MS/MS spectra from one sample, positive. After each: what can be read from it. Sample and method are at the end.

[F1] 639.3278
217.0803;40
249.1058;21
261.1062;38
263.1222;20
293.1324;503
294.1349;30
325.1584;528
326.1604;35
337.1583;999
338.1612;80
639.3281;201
No confident match or formula. Retention 5.0 min.

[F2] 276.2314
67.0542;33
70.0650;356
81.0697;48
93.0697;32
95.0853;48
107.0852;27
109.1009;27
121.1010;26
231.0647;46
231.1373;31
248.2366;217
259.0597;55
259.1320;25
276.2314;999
Ion formula C18H30NO+; adduct and structure open. Estimated probability 0.96. Retention 5.2 min.
Peak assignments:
  276.2314 = C18H30NO+ (precursor)
  248.2366 = C17H30N+ (loss of CO)
  121.1010 = C9H13+
  109.1009 = C8H13+
  107.0852 = C8H11+
  95.0853 = C7H11+
  93.0697 = C7H9+
  81.0697 = C6H9+
  70.0650 = C4H8N+
  67.0542 = C5H7+

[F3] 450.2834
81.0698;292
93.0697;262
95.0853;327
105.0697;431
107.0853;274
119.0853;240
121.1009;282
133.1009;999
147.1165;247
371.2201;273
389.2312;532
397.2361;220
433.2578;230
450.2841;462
Ion formula C25H40NO6+; adduct and structure open. Estimated probability 1.00. Retention 5.1 min.
Peak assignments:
  450.2841 = C25H40NO6+ (precursor)
  433.2578 = C25H37O6+ (loss of NH3)
  397.2361 = C25H33O4+ (loss of 2 H2O + NH3)
  389.2312 = C23H33O5+ (loss of C2H7NO)
  371.2201 = C23H31O4+ (loss of C2H9NO2)
  147.1165 = C11H15+
  133.1009 = C10H13+
  121.1009 = C9H13+
  119.0853 = C9H11+
  107.0853 = C8H11+
  105.0697 = C8H9+
  95.0853 = C7H11+
  93.0697 = C7H9+
  81.0698 = C6H9+

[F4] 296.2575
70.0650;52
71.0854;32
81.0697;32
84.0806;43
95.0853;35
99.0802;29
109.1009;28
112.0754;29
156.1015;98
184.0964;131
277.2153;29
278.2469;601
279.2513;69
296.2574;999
Ion formula C18H34NO2+; adduct and structure open. Estimated probability 1.00. Retention 5.1 min.
Peak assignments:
  296.2574 = C18H34NO2+ (precursor)
  278.2469 = C18H32NO+ (loss of H2O)
  156.1015 = C8H14NO2+
  112.0754 = C6H10NO+
  109.1009 = C8H13+
  99.0802 = C6H11O+
  95.0853 = C7H11+
  84.0806 = C5H10N+
  81.0697 = C6H9+
  71.0854 = C5H11+
  70.0650 = C4H8N+

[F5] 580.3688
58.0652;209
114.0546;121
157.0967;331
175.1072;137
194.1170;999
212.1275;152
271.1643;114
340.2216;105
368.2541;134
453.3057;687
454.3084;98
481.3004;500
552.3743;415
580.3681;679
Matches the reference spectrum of 3-L-Valinedestruxin B. Formula C29H49N5O7, ion [M+H]+, structure CCC(C)C1NC(=O)C2CCCN2C(=O)C(CC(C)C)OC(=O)CCNC(=O)C(C)N(C)C(=O)C(C(C)C)NC1=O. No standard was run, so an isomer is possible. Retention 5.2 min.
Peak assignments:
  580.3681 = C29H50N5O7+ (precursor)
  552.3743 = C28H50N5O6+ (loss of CO)
  481.3004 = C24H41N4O6+ (loss of C5H9NO)
  453.3057 = C23H41N4O5+
  368.2541 = C19H34N3O4+
  340.2216 = C17H30N3O4+
  271.1643 = C13H23N2O4+
  212.1275 = C11H18NO3+
  194.1170 = C11H16NO2+
  175.1072 = C7H15N2O3+
  157.0967 = C7H13N2O2+
  114.0546 = C5H8NO2+
  58.0652 = C3H8N+

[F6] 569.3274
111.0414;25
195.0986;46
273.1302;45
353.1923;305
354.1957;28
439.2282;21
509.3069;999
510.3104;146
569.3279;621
C28H50NaO10+; most likely C28H50O10 as [M+Na]+. No structure assigned. Estimated probability 0.99. Retention 5.0 min.
Ranked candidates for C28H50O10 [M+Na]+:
  Cosmosporaside H, CC(=O)OC(CC(O)C(C)(O)CCC=C(C)C)C(C)=CCOC(C(O)CO)C(O)C(CO)OCC=C(C)C, p=18%
  none of these, p=82%
Peak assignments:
  569.3279 = C28H50NaO10+ (precursor)
  509.3069 = C26H46NaO8+ (loss of C2H4O2)
  353.1923 = C17H30NaO6+
  273.1302 = C11H22NaO6+
  195.0986 = C9H16NaO3+

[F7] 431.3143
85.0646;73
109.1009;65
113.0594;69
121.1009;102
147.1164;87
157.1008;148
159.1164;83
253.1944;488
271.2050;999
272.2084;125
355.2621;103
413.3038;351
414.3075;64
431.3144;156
Ion formula C27H43O4+; adduct and structure open. Estimated probability 1.00. Retention 5.1 min.
Peak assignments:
  431.3144 = C27H43O4+ (precursor)
  413.3038 = C27H41O3+ (loss of H2O)
  355.2621 = C24H35O2+ (loss of C3H8O2)
  271.2050 = C19H27O+
  253.1944 = C19H25+
  159.1164 = C12H15+
  157.1008 = C12H13+
  147.1164 = C11H15+
  121.1009 = C9H13+
  113.0594 = C6H9O2+
  109.1009 = C8H13+
  85.0646 = C5H9O+

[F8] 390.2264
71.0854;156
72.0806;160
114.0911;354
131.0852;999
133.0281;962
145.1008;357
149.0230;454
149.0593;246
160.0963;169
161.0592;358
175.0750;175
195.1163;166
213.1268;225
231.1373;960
Ion formula C22H32NO5+; adduct and structure open. Estimated probability 1.00. Retention 5.0 min.
Peak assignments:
  231.1373 = C15H19O2+
  213.1268 = C15H17O+
  195.1163 = C15H15+
  175.0750 = C11H11O2+
  161.0592 = C10H9O2+
  160.0963 = C7H14NO3+
  149.0593 = C9H9O2+
  149.0230 = C8H5O3+
  145.1008 = C11H13+
  133.0281 = C8H5O2+
  131.0852 = C10H11+
  114.0911 = C6H12NO+
  72.0806 = C4H10N+
  71.0854 = C5H11+

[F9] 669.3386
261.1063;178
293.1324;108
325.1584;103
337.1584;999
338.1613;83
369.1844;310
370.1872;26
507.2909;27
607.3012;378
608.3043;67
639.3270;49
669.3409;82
No annotation. Retention 5.0 min.

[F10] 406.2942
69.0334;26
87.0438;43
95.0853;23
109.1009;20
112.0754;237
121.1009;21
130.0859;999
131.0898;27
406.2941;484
Ion formula C24H40NO4+; adduct and structure open. Estimated probability 0.98. Retention 5.2 min.
Peak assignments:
  406.2941 = C24H40NO4+ (precursor)
  130.0859 = C6H12NO2+
  112.0754 = C6H10NO+
  87.0438 = C4H7O2+

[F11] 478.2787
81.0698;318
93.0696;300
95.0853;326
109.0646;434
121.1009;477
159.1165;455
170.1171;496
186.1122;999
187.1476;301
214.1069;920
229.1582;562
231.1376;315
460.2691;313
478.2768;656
Ion formula C26H40NO7+; adduct and structure open. Estimated probability 0.97. Retention 5.1 min.
Peak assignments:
  478.2768 = C26H40NO7+ (precursor)
  460.2691 = C26H38NO6+ (loss of H2O)
  231.1376 = C15H19O2+
  229.1582 = C16H21O+
  214.1069 = C10H16NO4+
  187.1476 = C14H19+
  186.1122 = C9H16NO3+
  170.1171 = C9H16NO2+
  159.1165 = C12H15+
  121.1009 = C9H13+
  109.0646 = C7H9O+
  95.0853 = C7H11+
  93.0696 = C7H9+
  81.0698 = C6H9+

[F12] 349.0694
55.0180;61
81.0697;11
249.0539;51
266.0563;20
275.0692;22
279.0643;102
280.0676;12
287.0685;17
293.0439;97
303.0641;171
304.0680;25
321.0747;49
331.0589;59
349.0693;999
C20H13O6+; most likely C20H12O6 as [M+H]+. No structure assigned. Estimated probability 0.98. Retention 5.0 min.
Ranked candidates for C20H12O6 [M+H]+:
  Hortein, O=C1CCC(=O)c2c1c(O)c(O)c1c2-c2ccc(O)c3c(O)ccc-1c23, p=20%
  none of these, p=80%
Peak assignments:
  349.0693 = C20H13O6+ (precursor)
  331.0589 = C20H11O5+ (loss of H2O)
  321.0747 = C19H13O5+ (loss of CO)
  303.0641 = C19H11O4+ (loss of CH2O2)
  293.0439 = C17H9O5+ (loss of C3H4O)
  287.0685 = C19H11O3+ (loss of CH2O3)
  279.0643 = C17H11O4+ (loss of C3H2O2)
  275.0692 = C18H11O3+ (loss of C2H2O3)
  266.0563 = C16H10O4+•
  249.0539 = C16H9O3+
  55.0180 = C3H3O+

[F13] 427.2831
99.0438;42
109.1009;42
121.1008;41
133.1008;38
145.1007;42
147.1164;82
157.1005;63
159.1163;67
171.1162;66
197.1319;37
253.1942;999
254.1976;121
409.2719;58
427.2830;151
Ion formula C27H39O4+; adduct and structure open. Likely class: Steroids and steroid derivatives. Estimated probability 0.99. Retention 5.0 min.
Peak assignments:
  427.2830 = C27H39O4+ (precursor)
  409.2719 = C27H37O3+ (loss of H2O)
  253.1942 = C19H25+
  171.1162 = C13H15+
  159.1163 = C12H15+
  157.1005 = C12H13+
  147.1164 = C11H15+
  145.1007 = C11H13+
  121.1008 = C9H13+
  109.1009 = C8H13+
  99.0438 = C5H7O2+

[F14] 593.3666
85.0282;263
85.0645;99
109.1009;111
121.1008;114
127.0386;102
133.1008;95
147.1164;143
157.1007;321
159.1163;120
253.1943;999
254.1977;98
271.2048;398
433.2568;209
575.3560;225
Ion formula C33H53O9+; adduct and structure open. Likely class: Steroids and steroid derivatives. Estimated probability 1.00. Retention 5.1 min.
Peak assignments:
  575.3560 = C33H51O8+ (loss of H2O)
  433.2568 = C25H37O6+
  271.2048 = C19H27O+
  253.1943 = C19H25+
  159.1163 = C12H15+
  157.1007 = C12H13+
  147.1164 = C11H15+
  133.1008 = C10H13+
  127.0386 = C6H7O3+
  121.1008 = C9H13+
  109.1009 = C8H13+
  85.0645 = C5H9O+
  85.0282 = C4H5O2+

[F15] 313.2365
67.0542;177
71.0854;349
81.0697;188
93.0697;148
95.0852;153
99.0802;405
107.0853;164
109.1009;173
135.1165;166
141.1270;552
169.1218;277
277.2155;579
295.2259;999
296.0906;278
Level 3: related to FA 18:2;O, with +O (+15.9949 Da). Ion C18H33O4+, neutral C18H32O4. Treat the relationship as a lead only. Retention 5.1 min.
Peak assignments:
  295.2259 = C18H31O3+ (loss of H2O)
  277.2155 = C18H29O2+ (loss of 2 H2O)
  169.1218 = C10H17O2+
  135.1165 = C10H15+
  109.1009 = C8H13+
  107.0853 = C8H11+
  99.0802 = C6H11O+
  95.0852 = C7H11+
  93.0697 = C7H9+
  81.0697 = C6H9+
  71.0854 = C5H11+
  67.0542 = C5H7+

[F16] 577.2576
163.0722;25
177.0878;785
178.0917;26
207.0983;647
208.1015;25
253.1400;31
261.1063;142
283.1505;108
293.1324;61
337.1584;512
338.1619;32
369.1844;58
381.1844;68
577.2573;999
Not annotated. Retention 5.2 min.

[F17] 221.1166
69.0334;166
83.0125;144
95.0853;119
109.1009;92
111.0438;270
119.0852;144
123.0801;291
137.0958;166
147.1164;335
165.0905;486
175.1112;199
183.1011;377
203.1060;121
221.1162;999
Ion formula C13H17O3+; adduct and structure open. Estimated probability 1.00. Retention 5.0 min.
Peak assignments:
  221.1162 = C13H17O3+ (precursor)
  203.1060 = C13H15O2+ (loss of H2O)
  183.1011 = C10H15O3+ (loss of C3H2)
  175.1112 = C12H15O+ (loss of CH2O2)
  165.0905 = C10H13O2+ (loss of C3H4O)
  147.1164 = C11H15+ (loss of C2H2O3)
  137.0958 = C9H13O+ (loss of C4H4O2)
  123.0801 = C8H11O+ (loss of C5H6O2)
  119.0852 = C9H11+
  111.0438 = C6H7O2+
  109.1009 = C8H13+
  95.0853 = C7H11+
  83.0125 = C4H3O2+
  69.0334 = C4H5O+

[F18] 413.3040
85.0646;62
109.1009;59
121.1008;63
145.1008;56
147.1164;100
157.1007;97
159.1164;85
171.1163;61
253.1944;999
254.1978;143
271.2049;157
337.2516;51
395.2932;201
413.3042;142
Level 3: related to the [M+H-H2O]+ ion of diosgenin, CC1CCC2(OC1)OC1CC3C4CC=C5CC(O)CCC5(C)C4CCC3(C)C1C2C, with +O (+15.9949 Da). Ion formula C27H41O3+. The formula is firmer than the structure. Retention 5.1 min.
Peak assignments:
  413.3042 = C27H41O3+ (precursor)
  395.2932 = C27H39O2+ (loss of H2O)
  271.2049 = C19H27O+
  253.1944 = C19H25+
  171.1163 = C13H15+
  159.1164 = C12H15+
  157.1007 = C12H13+
  147.1164 = C11H15+
  145.1008 = C11H13+
  121.1008 = C9H13+
  109.1009 = C8H13+

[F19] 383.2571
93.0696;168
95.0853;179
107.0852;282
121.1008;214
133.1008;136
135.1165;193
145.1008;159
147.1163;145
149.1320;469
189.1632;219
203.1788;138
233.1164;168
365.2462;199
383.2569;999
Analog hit: terpestacin | CC1=CCC2(C)C(=O)C(O)=C(C(C)CO)C2CC=C(C)C(O)CCC(C)=CCC1 | [M+H-H2O]+ | delta -2.0157 | -H2. Ion formula C25H35O3+. The scaffold is a hypothesis. Retention 5.0 min.
Peak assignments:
  383.2569 = C25H35O3+ (precursor)
  365.2462 = C25H33O2+ (loss of H2O)
  189.1632 = C14H21+
  149.1320 = C11H17+
  147.1163 = C11H15+
  145.1008 = C11H13+
  135.1165 = C10H15+
  133.1008 = C10H13+
  121.1008 = C9H13+
  107.0852 = C8H11+
  95.0853 = C7H11+
  93.0696 = C7H9+

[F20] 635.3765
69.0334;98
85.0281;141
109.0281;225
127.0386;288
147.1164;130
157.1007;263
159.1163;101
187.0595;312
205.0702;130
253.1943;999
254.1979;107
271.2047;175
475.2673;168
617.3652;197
Ion formula C35H55O10+; adduct and structure open. Estimated probability 0.98. Retention 5.2 min.
Peak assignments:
  617.3652 = C35H53O9+ (loss of H2O)
  475.2673 = C27H39O7+
  271.2047 = C19H27O+
  253.1943 = C19H25+
  205.0702 = C8H13O6+
  187.0595 = C8H11O5+
  159.1163 = C12H15+
  157.1007 = C12H13+
  147.1164 = C11H15+
  127.0386 = C6H7O3+
  109.0281 = C6H5O2+
  85.0281 = C4H5O2+
  69.0334 = C4H5O+

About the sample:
Sample origin: Alternaria
Instrument: Q Exactive
Study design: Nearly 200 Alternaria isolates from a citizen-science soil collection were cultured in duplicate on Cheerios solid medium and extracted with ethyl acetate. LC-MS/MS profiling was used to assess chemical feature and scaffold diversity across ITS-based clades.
Material: fungal culture extract
Method: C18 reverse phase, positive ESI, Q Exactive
Extract: ethyl acetate
Time: 3 weeks
Title: Chemical and Genetic Fungal Diversity
Keywords: LCMS, ALTERNARIA
Accession: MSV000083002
